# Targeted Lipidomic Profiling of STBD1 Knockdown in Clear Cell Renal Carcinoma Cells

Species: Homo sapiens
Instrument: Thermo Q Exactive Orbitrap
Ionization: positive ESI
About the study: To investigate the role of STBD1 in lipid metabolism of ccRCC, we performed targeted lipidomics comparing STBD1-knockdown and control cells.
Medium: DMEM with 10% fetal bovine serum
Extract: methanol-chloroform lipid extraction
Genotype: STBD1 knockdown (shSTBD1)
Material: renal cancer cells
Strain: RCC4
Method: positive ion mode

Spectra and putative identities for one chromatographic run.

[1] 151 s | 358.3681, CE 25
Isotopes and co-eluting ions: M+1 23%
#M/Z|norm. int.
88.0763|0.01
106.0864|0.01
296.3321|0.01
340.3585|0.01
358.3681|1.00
Composition C22H48NO2+; not identified further. Estimated probability 1.00.
Assigned peaks: m/z 296.3321 C20H42N+ (C2H6O2 lost) | m/z 340.3585 C22H46NO+ (H2O lost) | m/z 358.3681 C22H48NO2+ (precursor)

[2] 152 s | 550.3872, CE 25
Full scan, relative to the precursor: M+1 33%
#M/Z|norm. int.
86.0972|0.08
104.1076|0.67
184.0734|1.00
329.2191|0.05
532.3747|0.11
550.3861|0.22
Lipid: LPC 20:1 (C28H56NO7P, [M+H]+).
Assigned peaks: m/z 86.0972 C5H12N+ | m/z 104.1076 C5H14NO+ | m/z 184.0734 C5H15NO4P+ | m/z 550.3861 C28H57NO7P+ (precursor)

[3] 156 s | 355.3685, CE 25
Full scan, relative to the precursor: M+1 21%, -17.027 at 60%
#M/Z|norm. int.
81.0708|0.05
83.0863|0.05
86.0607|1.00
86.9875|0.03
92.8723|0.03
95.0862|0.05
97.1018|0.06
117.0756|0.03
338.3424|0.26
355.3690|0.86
Likely formula C22H46N2O ([M+H]+, ion C22H47N2O+). Estimated probability 0.75.
Assigned peaks: m/z 81.0708 C6H9+ | m/z 83.0863 C6H11+ | m/z 86.0607 C4H8NO+ | m/z 95.0862 C7H11+ | m/z 97.1018 C7H13+ | m/z 338.3424 C22H44NO+ (NH3 lost) | m/z 355.3690 C22H47N2O+ (precursor)
Structure candidates for C22H46N2O [M+H]+, most likely first: 0.19 CCCCCCCCCCCCCCCCCCNCCCC(N)=O (in silico) | 0.13 4-amino-N-octadecylbutanamide, CCCCCCCCCCCCCCCCCCNC(=O)CCCN | 0.68 other

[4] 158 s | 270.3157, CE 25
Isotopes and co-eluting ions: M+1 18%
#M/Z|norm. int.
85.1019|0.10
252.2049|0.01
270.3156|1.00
Composition C18H40N+; not identified further. Class: Organonitrogen compounds. Estimated probability 1.00.
Assigned peaks: m/z 85.1019 C6H13+ | m/z 270.3156 C18H40N+ (precursor)
Structure candidates for C18H39N [M+H]+, most likely first: 0.14 Octadecylamine, CCCCCCCCCCCCCCCCCCN | 0.08 N,N-dimethylhexadecan-1-amine, CCCCCCCCCCCCCCCCN(C)C | 0.78 other

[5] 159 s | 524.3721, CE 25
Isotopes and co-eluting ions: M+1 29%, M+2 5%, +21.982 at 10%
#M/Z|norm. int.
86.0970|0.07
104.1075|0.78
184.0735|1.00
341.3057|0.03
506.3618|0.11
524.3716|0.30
Level 3: LPC 18:0 | C26H54NO7P | [M+H]+.
Assigned peaks: m/z 86.0970 C5H12N+ | m/z 104.1075 C5H14NO+ | m/z 184.0735 C5H15NO4P+ | m/z 506.3618 C26H53NO6P+ (H2O lost) | m/z 524.3716 C26H55NO7P+ (precursor)

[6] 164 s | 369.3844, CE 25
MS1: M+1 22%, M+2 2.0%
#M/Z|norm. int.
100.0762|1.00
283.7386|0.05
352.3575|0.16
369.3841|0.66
Composition C23H49N2O+; not identified further. Estimated probability 0.99.
Assigned peaks: m/z 100.0762 C5H10NO+ | m/z 369.3841 C23H49N2O+ (precursor)

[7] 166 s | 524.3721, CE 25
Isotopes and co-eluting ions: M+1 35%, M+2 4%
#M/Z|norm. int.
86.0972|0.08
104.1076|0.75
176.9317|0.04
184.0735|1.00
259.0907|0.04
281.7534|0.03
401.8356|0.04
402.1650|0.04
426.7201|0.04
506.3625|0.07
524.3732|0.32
Lipid: LPC 18:0 (C26H54NO7P, [M+H]+). Branching and the place of the chain on the backbone are not determined.
Assigned peaks: m/z 86.0972 C5H12N+ | m/z 104.1076 C5H14NO+ | m/z 184.0735 C5H15NO4P+ | m/z 506.3625 C26H53NO6P+ (H2O lost) | m/z 524.3732 C26H55NO7P+ (precursor)

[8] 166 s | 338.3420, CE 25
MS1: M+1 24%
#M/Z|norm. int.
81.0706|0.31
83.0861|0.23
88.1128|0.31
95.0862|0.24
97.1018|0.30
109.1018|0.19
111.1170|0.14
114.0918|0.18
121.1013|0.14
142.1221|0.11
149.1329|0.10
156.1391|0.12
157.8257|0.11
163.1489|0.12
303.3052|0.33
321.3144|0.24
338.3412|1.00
Level 3: C22H43NO | [M+H]+ | NCCCCCCCCCCCCCCCC(=O)C1CCCCC1 or isomer Chain, branch and double-bond positions are not determined.
Assigned peaks: m/z 81.0706 C6H9+ | m/z 83.0861 C6H11+ | m/z 95.0862 C7H11+ | m/z 97.1018 C7H13+ | m/z 109.1018 C8H13+ | m/z 111.1170 C8H15+ | m/z 114.0918 C6H12NO+ | m/z 121.1013 C9H13+ | m/z 149.1329 C11H17+ | m/z 163.1489 C12H19+ | m/z 303.3052 C22H39+ (H2O + NH3 lost) | m/z 338.3412 C22H44NO+ (precursor)

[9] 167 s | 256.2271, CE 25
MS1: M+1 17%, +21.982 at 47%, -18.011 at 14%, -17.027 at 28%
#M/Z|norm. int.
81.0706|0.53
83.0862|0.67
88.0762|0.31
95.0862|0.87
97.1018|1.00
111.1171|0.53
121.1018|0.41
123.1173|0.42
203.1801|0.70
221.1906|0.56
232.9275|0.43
Composition C15H30NO2+; not identified further. Estimated probability 1.00.
Assigned peaks: m/z 81.0706 C6H9+ | m/z 83.0862 C6H11+ | m/z 95.0862 C7H11+ | m/z 97.1018 C7H13+ | m/z 111.1171 C8H15+ | m/z 121.1018 C9H13+ | m/z 123.1173 C9H15+ | m/z 203.1801 C15H23+ (2 H2O + NH3 lost) | m/z 221.1906 C15H25O+ (H2O + NH3 lost)

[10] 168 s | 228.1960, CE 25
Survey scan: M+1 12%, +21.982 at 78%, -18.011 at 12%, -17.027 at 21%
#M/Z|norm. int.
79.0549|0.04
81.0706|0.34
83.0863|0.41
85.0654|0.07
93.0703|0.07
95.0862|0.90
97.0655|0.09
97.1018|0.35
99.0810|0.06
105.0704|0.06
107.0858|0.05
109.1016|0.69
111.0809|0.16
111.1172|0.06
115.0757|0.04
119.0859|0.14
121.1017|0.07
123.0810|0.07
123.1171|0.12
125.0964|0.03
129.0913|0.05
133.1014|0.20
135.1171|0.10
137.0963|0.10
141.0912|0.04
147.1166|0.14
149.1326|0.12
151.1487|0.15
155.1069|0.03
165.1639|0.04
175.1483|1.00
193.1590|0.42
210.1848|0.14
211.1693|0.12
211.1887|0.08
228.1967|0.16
Composition C13H26NO2+; not identified further. Class: Fatty Acyls. Estimated probability 1.00.
Assigned peaks: m/z 79.0549 C6H7+ | m/z 81.0706 C6H9+ | m/z 83.0863 C6H11+ | m/z 85.0654 C5H9O+ | m/z 93.0703 C7H9+ | m/z 95.0862 C7H11+ | m/z 97.0655 C6H9O+ | m/z 97.1018 C7H13+ | m/z 99.0810 C6H11O+ | m/z 105.0704 C8H9+ | m/z 107.0858 C8H11+ | m/z 109.1016 C8H13+ | m/z 111.0809 C7H11O+ | m/z 111.1172 C8H15+ | m/z 115.0757 C6H11O2+ | m/z 119.0859 C9H11+ | m/z 121.1017 C9H13+ | m/z 123.0810 C8H11O+ | m/z 123.1171 C9H15+ | m/z 129.0913 C7H13O2+ (C6H13N lost) | m/z 133.1014 C10H13+ (C3H13NO2 lost) | m/z 135.1171 C10H15+ (C3H11NO2 lost) | m/z 147.1166 C11H15+ (C2H11NO2 lost) | m/z 149.1326 C11H17+ (C2H9NO2 lost) | m/z 151.1487 C11H19+ (C2H7NO2 lost) | m/z 165.1639 C12H21+ (CH5NO2 lost) | m/z 175.1483 C13H19+ (2 H2O + NH3 lost) | m/z 193.1590 C13H21O+ (H2O + NH3 lost) | m/z 211.1693 C13H23O2+ (NH3 lost) | m/z 228.1967 C13H26NO2+ (precursor)

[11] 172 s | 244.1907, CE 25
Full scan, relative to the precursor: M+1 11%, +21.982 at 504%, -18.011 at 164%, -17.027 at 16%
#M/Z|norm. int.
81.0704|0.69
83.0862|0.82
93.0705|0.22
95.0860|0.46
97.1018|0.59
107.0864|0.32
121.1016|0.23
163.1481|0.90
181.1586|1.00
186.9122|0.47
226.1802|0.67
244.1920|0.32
Composition C13H26NO3+; not identified further. Estimated probability 1.00.
Assigned peaks: m/z 81.0704 C6H9+ | m/z 83.0862 C6H11+ | m/z 93.0705 C7H9+ | m/z 95.0860 C7H11+ | m/z 97.1018 C7H13+ | m/z 107.0864 C8H11+ | m/z 121.1016 C9H13+ | m/z 163.1481 C12H19+ (CH7NO3 lost) | m/z 181.1586 C12H21O+ (CH5NO2 lost) | m/z 244.1920 C13H26NO3+ (precursor)

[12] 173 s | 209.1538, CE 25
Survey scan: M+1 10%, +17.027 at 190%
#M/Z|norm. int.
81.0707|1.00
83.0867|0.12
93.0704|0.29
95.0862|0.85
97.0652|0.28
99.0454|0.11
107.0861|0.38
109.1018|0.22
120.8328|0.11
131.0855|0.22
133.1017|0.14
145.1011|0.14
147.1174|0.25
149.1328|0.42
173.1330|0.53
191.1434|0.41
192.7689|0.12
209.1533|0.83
Composition C13H21O2+; not identified further. Estimated probability 1.00.
Assigned peaks: m/z 81.0707 C6H9+ | m/z 83.0867 C6H11+ | m/z 93.0704 C7H9+ | m/z 95.0862 C7H11+ | m/z 97.0652 C6H9O+ | m/z 99.0454 C5H7O2+ | m/z 107.0861 C8H11+ | m/z 109.1018 C8H13+ | m/z 131.0855 C10H11+ (C3H10O2 lost) | m/z 133.1017 C10H13+ (C3H8O2 lost) | m/z 145.1011 C11H13+ (C2H8O2 lost) | m/z 147.1174 C11H15+ (C2H6O2 lost) | m/z 149.1328 C11H17+ (C2H4O2 lost) | m/z 173.1330 C13H17+ (2 H2O lost) | m/z 191.1434 C13H19O+ (H2O lost) | m/z 209.1533 C13H21O2+ (precursor)

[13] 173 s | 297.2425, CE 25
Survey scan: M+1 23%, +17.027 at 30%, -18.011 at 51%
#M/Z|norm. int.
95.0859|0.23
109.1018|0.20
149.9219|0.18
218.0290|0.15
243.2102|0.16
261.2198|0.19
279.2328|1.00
Composition C18H33O3+; not identified further. Estimated probability 1.00.
Assigned peaks: m/z 95.0859 C7H11+ | m/z 109.1018 C8H13+ | m/z 279.2328 C18H31O2+ (H2O lost)

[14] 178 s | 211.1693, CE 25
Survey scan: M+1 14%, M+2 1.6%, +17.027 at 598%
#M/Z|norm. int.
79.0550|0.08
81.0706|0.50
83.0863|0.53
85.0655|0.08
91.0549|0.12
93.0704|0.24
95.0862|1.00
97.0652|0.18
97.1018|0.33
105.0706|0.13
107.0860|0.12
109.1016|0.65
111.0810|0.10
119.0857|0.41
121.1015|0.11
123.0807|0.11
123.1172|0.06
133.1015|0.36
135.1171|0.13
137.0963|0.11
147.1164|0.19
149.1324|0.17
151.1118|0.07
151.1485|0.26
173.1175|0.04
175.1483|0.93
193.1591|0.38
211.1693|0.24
Composition C13H23O2+; not identified further. Estimated probability 1.00.
Assigned peaks: m/z 79.0550 C6H7+ | m/z 81.0706 C6H9+ | m/z 83.0863 C6H11+ | m/z 85.0655 C5H9O+ | m/z 91.0549 C7H7+ | m/z 93.0704 C7H9+ | m/z 95.0862 C7H11+ | m/z 97.0652 C6H9O+ | m/z 97.1018 C7H13+ | m/z 105.0706 C8H9+ | m/z 107.0860 C8H11+ | m/z 109.1016 C8H13+ | m/z 111.0810 C7H11O+ | m/z 121.1015 C9H13+ (C4H10O2 lost) | m/z 123.0807 C8H11O+ (C5H12O lost) | m/z 123.1172 C9H15+ (C4H8O2 lost) | m/z 133.1015 C10H13+ (C3H10O2 lost) | m/z 135.1171 C10H15+ (C3H8O2 lost) | m/z 137.0963 C9H13O+ (C4H10O lost) | m/z 149.1324 C11H17+ (C2H6O2 lost) | m/z 151.1118 C10H15O+ (C3H8O lost) | m/z 151.1485 C11H19+ (C2H4O2 lost) | m/z 175.1483 C13H19+ (2 H2O lost) | m/z 193.1591 C13H21O+ (H2O lost) | m/z 211.1693 C13H23O2+ (precursor)

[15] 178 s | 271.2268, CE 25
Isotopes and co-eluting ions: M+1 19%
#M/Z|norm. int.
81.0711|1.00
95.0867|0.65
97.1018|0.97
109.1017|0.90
Composition C16H31O3+; not identified further. Estimated probability 0.96.
Assigned peaks: m/z 81.0711 C6H9+ | m/z 95.0867 C7H11+ | m/z 97.1018 C7H13+ | m/z 109.1017 C8H13+
Structure candidates for C16H30O3 [M+H]+, most likely first: 0.17 6-[(1S)-1-hydroxyundecyl]oxan-2-one, CCCCCCCCCCC(O)C1CCCC(=O)O1 | 0.06 2-methoxy-13-methyltetradec-6-enoic acid, COC(CCCC=CCCCCCC(C)C)C(=O)O | 0.05 2-methoxypentadec-6-enoic acid, CCCCCCCCC=CCCCC(OC)C(=O)O | 0.72 other

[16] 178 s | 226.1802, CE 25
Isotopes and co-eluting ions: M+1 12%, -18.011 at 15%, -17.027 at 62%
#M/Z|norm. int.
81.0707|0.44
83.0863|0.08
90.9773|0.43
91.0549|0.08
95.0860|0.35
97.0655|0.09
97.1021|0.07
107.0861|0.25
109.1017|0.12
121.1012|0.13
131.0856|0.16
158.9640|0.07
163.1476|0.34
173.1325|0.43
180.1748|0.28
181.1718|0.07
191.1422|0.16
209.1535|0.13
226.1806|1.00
Composition C13H24NO2+; not identified further. Estimated probability 1.00.
Assigned peaks: m/z 81.0707 C6H9+ | m/z 83.0863 C6H11+ | m/z 91.0549 C7H7+ | m/z 95.0860 C7H11+ | m/z 97.0655 C6H9O+ | m/z 97.1021 C7H13+ | m/z 107.0861 C8H11+ | m/z 109.1017 C8H13+ | m/z 121.1012 C9H13+ | m/z 131.0856 C10H11+ (C3H13NO2 lost) | m/z 173.1325 C13H17+ (2 H2O + NH3 lost) | m/z 180.1748 C12H22N+ (CH2O2 lost) | m/z 226.1806 C13H24NO2+ (precursor)

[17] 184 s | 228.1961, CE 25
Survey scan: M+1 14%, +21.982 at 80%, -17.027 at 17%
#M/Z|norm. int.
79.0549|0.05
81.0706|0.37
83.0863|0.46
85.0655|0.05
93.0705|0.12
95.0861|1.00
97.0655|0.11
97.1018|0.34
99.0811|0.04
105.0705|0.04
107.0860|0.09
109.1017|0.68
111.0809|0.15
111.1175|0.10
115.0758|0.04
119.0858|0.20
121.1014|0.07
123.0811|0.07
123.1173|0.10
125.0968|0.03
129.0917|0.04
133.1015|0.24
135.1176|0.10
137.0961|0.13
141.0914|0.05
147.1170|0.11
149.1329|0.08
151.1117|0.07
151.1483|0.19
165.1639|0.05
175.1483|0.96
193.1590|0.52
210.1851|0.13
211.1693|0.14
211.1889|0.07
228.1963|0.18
Composition C13H26NO2+; not identified further. Class: Fatty Acyls. Estimated probability 1.00.
Assigned peaks: m/z 79.0549 C6H7+ | m/z 81.0706 C6H9+ | m/z 83.0863 C6H11+ | m/z 85.0655 C5H9O+ | m/z 93.0705 C7H9+ | m/z 95.0861 C7H11+ | m/z 97.0655 C6H9O+ | m/z 97.1018 C7H13+ | m/z 99.0811 C6H11O+ | m/z 107.0860 C8H11+ | m/z 109.1017 C8H13+ | m/z 111.0809 C7H11O+ | m/z 111.1175 C8H15+ | m/z 115.0758 C6H11O2+ | m/z 119.0858 C9H11+ | m/z 121.1014 C9H13+ | m/z 123.0811 C8H11O+ | m/z 123.1173 C9H15+ | m/z 129.0917 C7H13O2+ (C6H13N lost) | m/z 133.1015 C10H13+ (C3H13NO2 lost) | m/z 135.1176 C10H15+ (C3H11NO2 lost) | m/z 141.0914 C8H13O2+ (C5H13N lost) | m/z 147.1170 C11H15+ (C2H11NO2 lost) | m/z 149.1329 C11H17+ (C2H9NO2 lost) | m/z 151.1117 C10H15O+ (C3H11NO lost) | m/z 151.1483 C11H19+ (C2H7NO2 lost) | m/z 165.1639 C12H21+ (CH5NO2 lost) | m/z 175.1483 C13H19+ (2 H2O + NH3 lost) | m/z 193.1590 C13H21O+ (H2O + NH3 lost) | m/z 211.1693 C13H23O2+ (NH3 lost) | m/z 228.1963 C13H26NO2+ (precursor)

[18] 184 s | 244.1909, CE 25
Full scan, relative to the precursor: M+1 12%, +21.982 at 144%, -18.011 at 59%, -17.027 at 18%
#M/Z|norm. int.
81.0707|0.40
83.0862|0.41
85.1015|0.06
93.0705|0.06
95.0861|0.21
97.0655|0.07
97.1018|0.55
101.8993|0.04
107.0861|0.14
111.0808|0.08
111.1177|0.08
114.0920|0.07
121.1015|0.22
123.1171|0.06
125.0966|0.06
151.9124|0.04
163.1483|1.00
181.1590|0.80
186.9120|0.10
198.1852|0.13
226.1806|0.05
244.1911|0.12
Composition C13H26NO3+; not identified further. Estimated probability 1.00.
Assigned peaks: m/z 81.0707 C6H9+ | m/z 83.0862 C6H11+ | m/z 85.1015 C6H13+ | m/z 93.0705 C7H9+ | m/z 95.0861 C7H11+ | m/z 97.0655 C6H9O+ | m/z 97.1018 C7H13+ | m/z 107.0861 C8H11+ | m/z 111.0808 C7H11O+ | m/z 111.1177 C8H15+ | m/z 114.0920 C6H12NO+ | m/z 121.1015 C9H13+ | m/z 123.1171 C9H15+ | m/z 125.0966 C8H13O+ | m/z 163.1483 C12H19+ (CH7NO3 lost) | m/z 181.1590 C12H21O+ (CH5NO2 lost) | m/z 226.1806 C13H24NO2+ (H2O lost) | m/z 244.1911 C13H26NO3+ (precursor)
